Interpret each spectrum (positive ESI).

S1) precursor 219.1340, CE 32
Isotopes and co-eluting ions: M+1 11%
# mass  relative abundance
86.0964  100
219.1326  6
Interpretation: The ion is C9H19N2O4+. Likely class: Carboxylic acids and derivatives. Confidence 0.99. RT = 1.5 min.
Peaks:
m/z 86.0964 C5H12N+ (loss of C4H7NO4)
m/z 219.1326 C9H19N2O4+ precursor

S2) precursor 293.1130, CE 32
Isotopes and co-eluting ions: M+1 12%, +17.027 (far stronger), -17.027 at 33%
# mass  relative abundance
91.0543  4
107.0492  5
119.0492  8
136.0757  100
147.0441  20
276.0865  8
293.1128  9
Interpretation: Likely formula C14H16N2O5 ([M+H]+, ion C14H17N2O5+). Confidence 0.75. RT = 1.5 min.
Peaks:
m/z 91.0543 C7H7+
m/z 107.0492 C7H7O+ (loss of C7H10N2O4)
m/z 119.0492 C8H7O+ (loss of C6H10N2O4)
m/z 136.0757 C8H10NO+ (loss of C6H7NO4)
m/z 147.0441 C9H7O2+ (loss of C5H10N2O3)
m/z 276.0865 C14H14NO5+ (loss of NH3)
m/z 293.1128 C14H17N2O5+ precursor
Structure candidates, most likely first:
NC(Cc1ccc(O)cc1)C(=O)N1C(=O)CCC1C(=O)O as [M+H]+ (in silico): 14%
tyrosylglutamic acid, NC(Cc1ccc(O)cc1)C(=O)NC(CCC(=O)O)C(=O)O as [M+H-H2O]+: 12%
none of these: 74%

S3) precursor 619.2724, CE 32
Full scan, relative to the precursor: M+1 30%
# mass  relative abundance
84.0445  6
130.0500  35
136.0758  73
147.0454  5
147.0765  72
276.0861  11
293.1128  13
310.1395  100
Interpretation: The ion is C28H39N6O10+. Confidence 1.00. RT = 1.5 min.
Peaks:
m/z 84.0445 C4H6NO+
m/z 130.0500 C5H8NO3+
m/z 136.0758 C8H10NO+
m/z 147.0765 C5H11N2O3+
m/z 276.0861 C14H14NO5+
m/z 293.1128 C14H17N2O5+
m/z 310.1395 C14H20N3O5+

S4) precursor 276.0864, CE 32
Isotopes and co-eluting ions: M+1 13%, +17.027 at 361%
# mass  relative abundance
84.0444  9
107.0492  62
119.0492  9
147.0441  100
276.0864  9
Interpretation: The ion is C14H14NO5+. Confidence 0.98. RT = 1.5 min.
Peaks:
m/z 84.0444 C4H6NO+ (loss of C10H8O4)
m/z 107.0492 C7H7O+ (loss of C7H7NO4)
m/z 119.0492 C8H7O+ (loss of C6H7NO4)
m/z 147.0441 C9H7O2+ (loss of C5H7NO3)
m/z 276.0864 C14H14NO5+ precursor
Structure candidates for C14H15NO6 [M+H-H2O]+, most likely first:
O=C(O)CCC(NC(=O)C=Cc1ccc(O)cc1)C(=O)O: 11%
O=C(O)C1CCC(=O)N1C(Cc1ccc(O)cc1)C(=O)O (in silico): 3%
none of these: 86%

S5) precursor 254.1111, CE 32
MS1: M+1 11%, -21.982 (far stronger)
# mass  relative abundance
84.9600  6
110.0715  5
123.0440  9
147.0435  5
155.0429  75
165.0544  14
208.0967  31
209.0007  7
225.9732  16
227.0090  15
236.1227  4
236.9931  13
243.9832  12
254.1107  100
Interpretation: Likely formula C9H17N3O4 ([M+Na]+, ion C9H17N3NaO4+). This ion alone may not settle the call. Confidence 0.93. RT = 1.5 min.
Peaks:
m/z 110.0715 C5H8N3+ (loss of C4H9NaO4)
m/z 123.0440 C7H7O2+ (loss of C2H10N3NaO2)
m/z 155.0429 C4H8N2NaO3+ (loss of C5H9NO)
m/z 254.1107 C9H17N3NaO4+ precursor

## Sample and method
Sample origin: Homo sapiens
Mass spectrometer: Thermo Q Exactive HF-X Orbitrap
Preparation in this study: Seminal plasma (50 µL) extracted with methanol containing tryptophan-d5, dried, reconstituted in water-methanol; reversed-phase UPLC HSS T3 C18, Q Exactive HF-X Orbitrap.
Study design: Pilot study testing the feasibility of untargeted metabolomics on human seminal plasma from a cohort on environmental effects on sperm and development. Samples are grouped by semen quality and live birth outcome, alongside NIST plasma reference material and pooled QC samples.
Clinical group: normal semen quality
Material: seminal plasma
Birth outcome: Not-live birth
This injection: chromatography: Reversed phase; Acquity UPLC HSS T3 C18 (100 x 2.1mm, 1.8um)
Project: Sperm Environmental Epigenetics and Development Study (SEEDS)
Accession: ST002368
